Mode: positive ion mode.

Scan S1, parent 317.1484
main peaks (> 25 %):
229.1329 [C14H17N2O+ (loss of C3H4O3)] / 257.1277 [C15H17N2O2+ (loss of C2H4O2)] / 271.1434 [C16H19N2O2+ (loss of CH2O2)] / 289.1538 [C16H21N2O3+ (loss of CO)] / 299.1381 [C17H19N2O3+ (loss of H2O)]
other peaks (≤ 25 %):
134.0597 [C8H8NO+] / 152.0701 [C8H10NO2+] / 243.1486 [C15H19N2O+ (loss of C2H2O3)] / 255.1487 [C16H19N2O+ (loss of CH2O3)] / 261.1590 [C15H21N2O2+ (loss of C2O2)] / 285.1230 [C16H17N2O3+ (loss of CH4O)] / 317.1471 [C17H21N2O4+ precursor]
ID: Likely formula C17H20N2O4 ([M+H]+, ion C17H21N2O4+). Class: Tetrapyrroles and derivatives. (p = 0.86). Eluted at 400 s.
Ranked candidates for C17H20N2O4 [M+H]+: CCC1=C(C)C(=O)NC1=Cc1[nH]c(C=O)c(CCC(=O)O)c1C (in silico): 0.11; CCC1=C(C)C(=Cc2[nH]c(C=O)c(CCC(=O)O)c2C)NC1=O (in silico): 0.05; not listed: 0.84

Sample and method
Source given for the study: environmental samples
Preparation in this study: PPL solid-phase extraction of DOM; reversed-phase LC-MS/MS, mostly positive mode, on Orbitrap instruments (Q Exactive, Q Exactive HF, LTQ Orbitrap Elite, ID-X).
Sample metadata: method: laboratory 16; extract: PPL solid-phase extraction; material: algae extract
Dataset: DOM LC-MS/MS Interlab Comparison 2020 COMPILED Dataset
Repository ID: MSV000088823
